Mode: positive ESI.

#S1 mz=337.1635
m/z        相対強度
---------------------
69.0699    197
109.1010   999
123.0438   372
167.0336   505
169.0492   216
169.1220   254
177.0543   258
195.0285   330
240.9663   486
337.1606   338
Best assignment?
Likely formula C18H24O6 ([M+H]+, ion C18H25O6+). (p = 0.96). It comes off at 3.9 min.
Assigned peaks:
- 69.0699: C5H9+
- 109.1010: C8H13+
- 123.0438: C7H7O2+
- 167.0336: C8H7O4+
- 169.0492: C8H9O4+
- 169.1220: C10H17O2+
- 177.0543: C10H9O3+
- 195.0285: C9H7O5+
- 337.1606: C18H25O6+ precursor

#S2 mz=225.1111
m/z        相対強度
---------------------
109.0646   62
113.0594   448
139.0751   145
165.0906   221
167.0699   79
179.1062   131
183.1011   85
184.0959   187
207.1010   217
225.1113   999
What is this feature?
Composition C12H17O4+; not identified further. (p = 1.00). It comes off at 4.0 min.
Assigned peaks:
- 109.0646: C7H9O+
- 113.0594: C6H9O2+
- 139.0751: C8H11O2+
- 165.0906: C10H13O2+
- 167.0699: C9H11O3+
- 179.1062: C11H15O2+
- 183.1011: C10H15O3+
- 207.1010: C12H15O3+
- 225.1113: C12H17O4+ precursor

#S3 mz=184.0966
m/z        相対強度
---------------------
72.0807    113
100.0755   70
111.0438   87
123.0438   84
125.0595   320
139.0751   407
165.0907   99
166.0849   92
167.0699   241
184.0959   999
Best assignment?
Composition C9H14NO3+; not identified further. (p = 1.00). It comes off at 4.0 min.
Assigned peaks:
- 72.0807: C4H10N+
- 100.0755: C5H10NO+
- 111.0438: C6H7O2+
- 123.0438: C7H7O2+
- 125.0595: C7H9O2+
- 139.0751: C8H11O2+
- 167.0699: C9H11O3+
- 184.0959: C9H14NO3+ precursor

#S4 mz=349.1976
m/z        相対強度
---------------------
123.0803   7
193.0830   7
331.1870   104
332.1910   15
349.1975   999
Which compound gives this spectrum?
Likely formula C18H30O5 ([M+Na]+, ion C18H30NaO5+). (p = 0.99). It comes off at 4.0 min.
Assigned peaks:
- 123.0803: C8H11O+
- 193.0830: C9H14NaO3+
- 331.1870: C18H28NaO4+
- 349.1975: C18H30NaO5+ precursor
Candidates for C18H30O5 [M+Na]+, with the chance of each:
- 2,3-Dinor-PGE1, CCCCCC(O)C=CC1C(O)CC(=O)C1CCCCC(=O)O, p=0.07
- 16-D1c-PhytoP, CCC(O)C=CC1C(=O)CC(O)C1CCCCCCCC(=O)O, p=0.07
- none of these, p=0.86

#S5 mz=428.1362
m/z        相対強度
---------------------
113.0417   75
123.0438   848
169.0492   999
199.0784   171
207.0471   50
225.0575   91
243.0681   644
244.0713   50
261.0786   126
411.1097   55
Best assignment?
Likely formula C19H22O8S ([M+NH4]+, ion C19H26NO8S+). Likely class: Macrolides and analogues. (p = 1.00). It comes off at 4.1 min.
Assigned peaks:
- 113.0417: C6H9S+
- 123.0438: C7H7O2+
- 169.0492: C8H9O4+
- 199.0784: C10H15O2S+
- 207.0471: C11H11O2S+
- 225.0575: C11H13O3S+
- 243.0681: C11H15O4S+
- 261.0786: C11H17O5S+
- 411.1097: C19H23O8S+
Candidates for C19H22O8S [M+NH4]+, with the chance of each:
- Cyclothiocurvularin A, CC1CCCC2SCC(O)(C(=O)O)C2C(=O)c2c(O)cc(O)cc2CC(=O)O1, p=0.09
- CC1CCCC(SCC(=O)C(=O)O)CC(=O)c2c(O)cc(O)cc2CC(=O)O1 (in silico), p=0.04
- none of these, p=0.87

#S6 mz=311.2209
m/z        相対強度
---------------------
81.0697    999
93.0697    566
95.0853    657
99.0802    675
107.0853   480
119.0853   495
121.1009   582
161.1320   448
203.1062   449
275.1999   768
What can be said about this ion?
Composition C18H31O4+; not identified further. (p = 1.00). It comes off at 4.1 min.
Assigned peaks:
- 81.0697: C6H9+
- 93.0697: C7H9+
- 95.0853: C7H11+
- 99.0802: C6H11O+
- 107.0853: C8H11+
- 119.0853: C9H11+
- 161.1320: C12H17+
- 275.1999: C18H27O2+

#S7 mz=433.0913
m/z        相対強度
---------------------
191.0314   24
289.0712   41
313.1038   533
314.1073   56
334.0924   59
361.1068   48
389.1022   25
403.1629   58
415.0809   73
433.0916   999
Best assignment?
Likely formula C19H22O8S ([M+Na]+, ion C19H22NaO8S+). Likely class: Macrolides and analogues. (p = 0.97). It comes off at 4.1 min.
Assigned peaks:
- 191.0314: C8H8NaO4+
- 313.1038: C16H18NaO5+
- 361.1068: C17H22NaO5S+
- 389.1022: C18H22NaO6S+
- 415.0809: C19H20NaO7S+
- 433.0916: C19H22NaO8S+ precursor
Candidates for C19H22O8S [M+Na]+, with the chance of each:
- CC1CCCC(SCC(=O)C(=O)O)CC(=O)c2c(O)cc(O)cc2CC(=O)O1 (in silico), p=0.16
- Cyclothiocurvularin A, CC1CCCC2SCC(O)(C(=O)O)C2C(=O)c2c(O)cc(O)cc2CC(=O)O1, p=0.04
- none of these, p=0.80

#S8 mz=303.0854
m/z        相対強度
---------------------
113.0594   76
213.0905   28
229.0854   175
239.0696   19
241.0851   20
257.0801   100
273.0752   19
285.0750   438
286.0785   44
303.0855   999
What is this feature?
Likely formula C16H14O6 ([M+H]+, ion C16H15O6+). (p = 0.94). It comes off at 4.1 min.
Assigned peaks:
- 113.0594: C6H9O2+
- 213.0905: C14H13O2+
- 229.0854: C14H13O3+
- 239.0696: C15H11O3+
- 241.0851: C15H13O3+
- 257.0801: C15H13O4+
- 273.0752: C15H13O5+
- 285.0750: C16H13O5+
- 303.0855: C16H15O6+ precursor

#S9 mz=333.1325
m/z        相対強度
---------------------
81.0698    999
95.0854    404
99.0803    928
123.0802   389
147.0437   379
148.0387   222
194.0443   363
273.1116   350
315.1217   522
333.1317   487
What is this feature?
Composition C18H21O6+; not identified further. (p = 0.99). It comes off at 4.2 min.
Assigned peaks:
- 81.0698: C6H9+
- 95.0854: C7H11+
- 99.0803: C6H11O+
- 123.0802: C8H11O+
- 147.0437: C9H7O2+
- 273.1116: C16H17O4+
- 315.1217: C18H19O5+
- 333.1317: C18H21O6+ precursor

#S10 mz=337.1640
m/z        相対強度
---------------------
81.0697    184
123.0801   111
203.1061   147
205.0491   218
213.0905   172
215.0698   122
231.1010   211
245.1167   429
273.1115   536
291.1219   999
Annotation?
Likely formula C18H24O6 ([M+H]+, ion C18H25O6+). (p = 0.99). It comes off at 4.2 min.
Assigned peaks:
- 81.0697: C6H9+
- 123.0801: C8H11O+
- 203.1061: C13H15O2+
- 205.0491: C11H9O4+
- 231.1010: C14H15O3+
- 245.1167: C15H17O3+
- 273.1115: C16H17O4+
- 291.1219: C16H19O5+

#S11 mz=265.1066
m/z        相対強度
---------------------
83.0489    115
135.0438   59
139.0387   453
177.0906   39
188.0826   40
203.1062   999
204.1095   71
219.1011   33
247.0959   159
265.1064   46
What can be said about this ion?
Composition C14H17O5+; not identified further. (p = 1.00). It comes off at 4.2 min.
Assigned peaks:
- 83.0489: C5H7O+
- 135.0438: C8H7O2+
- 139.0387: C7H7O3+
- 203.1062: C13H15O2+
- 247.0959: C14H15O4+
- 265.1064: C14H17O5+ precursor

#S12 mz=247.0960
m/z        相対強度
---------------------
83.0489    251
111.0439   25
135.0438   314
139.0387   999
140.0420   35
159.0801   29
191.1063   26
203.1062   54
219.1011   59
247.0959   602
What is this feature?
Composition C14H15O4+; not identified further. (p = 1.00). It comes off at 4.3 min.
Assigned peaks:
- 83.0489: C5H7O+
- 135.0438: C8H7O2+
- 139.0387: C7H7O3+
- 203.1062: C13H15O2+
- 219.1011: C13H15O3+
- 247.0959: C14H15O4+ precursor

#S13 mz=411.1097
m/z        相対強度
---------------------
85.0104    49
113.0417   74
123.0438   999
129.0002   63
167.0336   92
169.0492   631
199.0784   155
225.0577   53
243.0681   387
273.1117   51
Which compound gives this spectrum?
Likely formula C19H22O8S ([M+H]+, ion C19H23O8S+). (p = 0.98). It comes off at 4.3 min.
Assigned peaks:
- 85.0104: C4H5S+
- 113.0417: C6H9S+
- 123.0438: C7H7O2+
- 129.0002: C5H5O2S+
- 167.0336: C8H7O4+
- 169.0492: C8H9O4+
- 199.0784: C10H15O2S+
- 225.0577: C11H13O3S+
- 243.0681: C11H15O4S+
- 273.1117: C16H17O4+
Candidates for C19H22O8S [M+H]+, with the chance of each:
- Cyclothiocurvularin A, CC1CCCC2SCC(O)(C(=O)O)C2C(=O)c2c(O)cc(O)cc2CC(=O)O1, p=0.31
- none of these, p=0.69

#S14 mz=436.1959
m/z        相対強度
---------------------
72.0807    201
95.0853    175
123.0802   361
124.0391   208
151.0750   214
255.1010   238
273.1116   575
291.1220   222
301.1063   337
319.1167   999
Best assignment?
Likely formula C22H29NO8 ([M+H]+, ion C22H30NO8+). Likely class: Carboxylic acids and derivatives. (p = 0.94). It comes off at 4.3 min.
Assigned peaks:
- 72.0807: C4H10N+
- 95.0853: C7H11+
- 123.0802: C8H11O+
- 124.0391: C6H6NO2+
- 151.0750: C9H11O2+
- 255.1010: C16H15O3+
- 273.1116: C16H17O4+
- 291.1220: C16H19O5+
- 301.1063: C17H17O5+
- 319.1167: C17H19O6+

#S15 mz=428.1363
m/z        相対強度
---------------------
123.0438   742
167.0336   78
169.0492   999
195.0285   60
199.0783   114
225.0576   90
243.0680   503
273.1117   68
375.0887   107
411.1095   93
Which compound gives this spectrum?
Likely formula C19H22O8S ([M+NH4]+, ion C19H26NO8S+). Likely class: Macrolides and analogues. (p = 1.00). It comes off at 4.3 min.
Assigned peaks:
- 123.0438: C7H7O2+
- 167.0336: C8H7O4+
- 169.0492: C8H9O4+
- 195.0285: C9H7O5+
- 199.0783: C10H15O2S+
- 225.0576: C11H13O3S+
- 243.0680: C11H15O4S+
- 273.1117: C16H17O4+
- 375.0887: C19H19O6S+
- 411.1095: C19H23O8S+
Candidates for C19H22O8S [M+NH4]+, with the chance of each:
- Cyclothiocurvularin A, CC1CCCC2SCC(O)(C(=O)O)C2C(=O)c2c(O)cc(O)cc2CC(=O)O1, p=0.09
- CC1CCCC(SCC(=O)C(=O)O)CC(=O)c2c(O)cc(O)cc2CC(=O)O1 (in silico), p=0.04
- none of these, p=0.87

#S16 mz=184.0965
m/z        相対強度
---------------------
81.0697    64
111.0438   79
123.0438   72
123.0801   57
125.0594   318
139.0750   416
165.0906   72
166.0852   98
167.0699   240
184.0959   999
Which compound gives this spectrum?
Composition C9H14NO3+; not identified further. (p = 1.00). It comes off at 4.3 min.
Assigned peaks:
- 81.0697: C6H9+
- 111.0438: C6H7O2+
- 123.0438: C7H7O2+
- 123.0801: C8H11O+
- 125.0594: C7H9O2+
- 139.0750: C8H11O2+
- 166.0852: C9H12NO2+
- 167.0699: C9H11O3+
- 184.0959: C9H14NO3+ precursor

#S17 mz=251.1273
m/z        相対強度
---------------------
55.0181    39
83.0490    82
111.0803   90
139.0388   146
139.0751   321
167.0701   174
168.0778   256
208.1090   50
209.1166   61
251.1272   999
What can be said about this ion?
Composition C14H19O4+; not identified further. (p = 1.00). It comes off at 4.4 min.
Assigned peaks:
- 55.0181: C3H3O+
- 83.0490: C5H7O+
- 111.0803: C7H11O+
- 139.0388: C7H7O3+
- 139.0751: C8H11O2+
- 167.0701: C9H11O3+
- 168.0778: C9H12O3+•
- 208.1090: C12H16O3+•
- 209.1166: C12H17O3+
- 251.1272: C14H19O4+ precursor

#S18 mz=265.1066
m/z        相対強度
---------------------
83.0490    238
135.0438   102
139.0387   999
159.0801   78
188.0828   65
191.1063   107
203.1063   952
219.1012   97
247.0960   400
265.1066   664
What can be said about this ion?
Composition C14H17O5+; not identified further. (p = 1.00). It comes off at 4.4 min.
Assigned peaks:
- 83.0490: C5H7O+
- 135.0438: C8H7O2+
- 139.0387: C7H7O3+
- 159.0801: C11H11O+
- 191.1063: C12H15O2+
- 203.1063: C13H15O2+
- 219.1012: C13H15O3+
- 247.0960: C14H15O4+
- 265.1066: C14H17O5+ precursor

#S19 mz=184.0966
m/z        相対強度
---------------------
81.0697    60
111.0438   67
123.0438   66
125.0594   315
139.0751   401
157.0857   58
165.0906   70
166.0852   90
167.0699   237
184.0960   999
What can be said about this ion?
Composition C9H14NO3+; not identified further. (p = 1.00). It comes off at 4.5 min.
Assigned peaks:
- 81.0697: C6H9+
- 111.0438: C6H7O2+
- 123.0438: C7H7O2+
- 125.0594: C7H9O2+
- 139.0751: C8H11O2+
- 157.0857: C8H13O3+
- 166.0852: C9H12NO2+
- 167.0699: C9H11O3+
- 184.0960: C9H14NO3+ precursor

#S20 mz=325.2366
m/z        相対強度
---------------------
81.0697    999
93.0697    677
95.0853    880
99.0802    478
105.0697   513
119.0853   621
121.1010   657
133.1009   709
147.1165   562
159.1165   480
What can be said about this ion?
Likely formula C19H32O4 ([M+H]+, ion C19H33O4+). (p = 0.87). It comes off at 4.5 min.
Assigned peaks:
- 81.0697: C6H9+
- 93.0697: C7H9+
- 95.0853: C7H11+
- 99.0802: C6H11O+
- 105.0697: C8H9+
- 119.0853: C9H11+
- 133.1009: C10H13+
- 147.1165: C11H15+
- 159.1165: C12H15+

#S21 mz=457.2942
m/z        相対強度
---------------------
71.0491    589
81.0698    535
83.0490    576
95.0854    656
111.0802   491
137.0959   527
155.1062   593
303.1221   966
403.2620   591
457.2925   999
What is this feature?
Tentative composition C28H41O5+. (p = 0.78). It comes off at 4.5 min.
Assigned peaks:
- 71.0491: C4H7O+
- 81.0698: C6H9+
- 83.0490: C5H7O+
- 95.0854: C7H11+
- 111.0802: C7H11O+
- 137.0959: C9H13O+
- 155.1062: C9H15O2+
- 303.1221: C17H19O5+
- 403.2620: C28H35O2+
- 457.2925: C28H41O5+ precursor

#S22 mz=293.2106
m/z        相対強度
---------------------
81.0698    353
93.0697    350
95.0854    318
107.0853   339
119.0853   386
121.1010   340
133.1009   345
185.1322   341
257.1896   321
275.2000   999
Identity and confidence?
Composition C18H29O3+; not identified further. (p = 1.00). It comes off at 4.5 min.
Assigned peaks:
- 81.0698: C6H9+
- 93.0697: C7H9+
- 95.0854: C7H11+
- 107.0853: C8H11+
- 119.0853: C9H11+
- 133.1009: C10H13+
- 257.1896: C18H25O+
- 275.2000: C18H27O2+

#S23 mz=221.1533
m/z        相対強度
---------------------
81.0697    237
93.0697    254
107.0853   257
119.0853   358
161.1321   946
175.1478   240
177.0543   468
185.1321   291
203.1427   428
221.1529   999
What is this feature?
Composition C14H21O2+; not identified further. (p = 1.00). It comes off at 4.6 min.
Assigned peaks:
- 81.0697: C6H9+
- 93.0697: C7H9+
- 107.0853: C8H11+
- 119.0853: C9H11+
- 161.1321: C12H17+
- 175.1478: C13H19+
- 185.1321: C14H17+
- 203.1427: C14H19O+
- 221.1529: C14H21O2+ precursor

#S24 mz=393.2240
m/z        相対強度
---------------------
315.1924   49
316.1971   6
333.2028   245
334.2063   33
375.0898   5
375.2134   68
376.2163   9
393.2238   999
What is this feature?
Likely formula C20H34O6 ([M+Na]+, ion C20H34NaO6+). (p = 0.97). It comes off at 4.6 min.
Assigned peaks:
- 315.1924: C18H28NaO3+
- 333.2028: C18H30NaO4+
- 375.2134: C20H32NaO5+
- 393.2238: C20H34NaO6+ precursor

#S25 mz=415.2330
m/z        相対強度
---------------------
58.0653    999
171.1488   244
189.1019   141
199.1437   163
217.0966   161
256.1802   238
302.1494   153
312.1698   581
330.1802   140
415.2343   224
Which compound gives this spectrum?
C22H30N4O4, seen as [M+H]+. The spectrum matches Tentoxin, CC(C)CC1NC(=O)C(C)N(C)C(=O)CNC(=O)C(=Cc2ccccc2)N(C)C1=O (MSI level 2). Regioisomers cannot be ruled out by MS2. Belongs to Organic acids and derivatives / Carboxylic acids and derivatives. It comes off at 4.6 min.
Assigned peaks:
- 58.0653: C3H8N+
- 171.1488: C9H19N2O+
- 189.1019: C11H13N2O+
- 199.1437: C10H19N2O2+
- 217.0966: C12H13N2O2+
- 256.1802: C16H22N3+
- 302.1494: C16H20N3O3+
- 312.1698: C18H22N3O2+
- 330.1802: C18H24N3O3+
- 415.2343: C22H31N4O4+ precursor

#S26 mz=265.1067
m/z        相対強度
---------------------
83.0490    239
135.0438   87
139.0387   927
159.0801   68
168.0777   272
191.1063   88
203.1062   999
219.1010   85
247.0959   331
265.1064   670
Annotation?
Composition C14H17O5+; not identified further. (p = 1.00). It comes off at 4.6 min.
Assigned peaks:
- 83.0490: C5H7O+
- 135.0438: C8H7O2+
- 139.0387: C7H7O3+
- 159.0801: C11H11O+
- 168.0777: C9H12O3+•
- 191.1063: C12H15O2+
- 203.1062: C13H15O2+
- 219.1010: C13H15O3+
- 247.0959: C14H15O4+
- 265.1064: C14H17O5+ precursor

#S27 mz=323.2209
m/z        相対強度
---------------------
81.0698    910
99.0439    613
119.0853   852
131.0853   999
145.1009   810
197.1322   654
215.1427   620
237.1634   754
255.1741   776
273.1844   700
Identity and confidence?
Likely formula C19H30O4 ([M+H]+, ion C19H31O4+). (p = 0.77). It comes off at 4.6 min.
Assigned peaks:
- 81.0698: C6H9+
- 99.0439: C5H7O2+
- 119.0853: C9H11+
- 131.0853: C10H11+
- 145.1009: C11H13+
- 237.1634: C18H21+
- 255.1741: C18H23O+
- 273.1844: C18H25O2+
Candidates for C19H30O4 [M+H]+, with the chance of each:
- methyl 12-cyclohexyl-5,12-dihydroxydodeca-6,8,10-trienoate, COC(=O)CCCC(O)C=CC=CC=CC(O)C1CCCCC1, p=0.12
- none of these, p=0.88

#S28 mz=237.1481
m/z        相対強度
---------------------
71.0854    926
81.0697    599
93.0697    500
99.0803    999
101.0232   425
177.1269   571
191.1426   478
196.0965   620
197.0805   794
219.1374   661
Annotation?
Composition C14H21O3+; not identified further. (p = 1.00). It comes off at 4.6 min.
Assigned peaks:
- 71.0854: C5H11+
- 81.0697: C6H9+
- 93.0697: C7H9+
- 99.0803: C6H11O+
- 101.0232: C4H5O3+
- 177.1269: C12H17O+
- 191.1426: C13H19O+
- 219.1374: C14H19O2+

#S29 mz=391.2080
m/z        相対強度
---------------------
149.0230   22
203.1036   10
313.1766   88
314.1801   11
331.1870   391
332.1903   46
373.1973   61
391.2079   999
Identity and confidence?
Likely formula C20H32O6 ([M+Na]+, ion C20H32NaO6+). (p = 0.94). It comes off at 4.7 min.
Assigned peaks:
- 149.0230: C8H5O3+
- 313.1766: C18H26NaO3+
- 331.1870: C18H28NaO4+
- 373.1973: C20H30NaO5+
- 391.2079: C20H32NaO6+ precursor

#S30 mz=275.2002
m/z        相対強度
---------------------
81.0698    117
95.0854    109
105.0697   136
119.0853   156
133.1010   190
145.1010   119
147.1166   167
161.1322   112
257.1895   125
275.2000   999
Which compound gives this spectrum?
Composition C18H27O2+; not identified further. (p = 1.00). It comes off at 4.7 min.
Assigned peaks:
- 81.0698: C6H9+
- 95.0854: C7H11+
- 105.0697: C8H9+
- 119.0853: C9H11+
- 133.1010: C10H13+
- 145.1010: C11H13+
- 147.1166: C11H15+
- 161.1322: C12H17+
- 257.1895: C18H25O+
- 275.2000: C18H27O2+ precursor

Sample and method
Sample origin: Alternaria
Acquired on: Q Exactive
Study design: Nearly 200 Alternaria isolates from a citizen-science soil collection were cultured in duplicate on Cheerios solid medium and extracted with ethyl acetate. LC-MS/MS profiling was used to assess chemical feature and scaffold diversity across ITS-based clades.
Extract: ethyl acetate
Material: fungal culture extract
Time: 3 weeks
Method: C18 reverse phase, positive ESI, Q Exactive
Data set: Chemical and Genetic Fungal Diversity
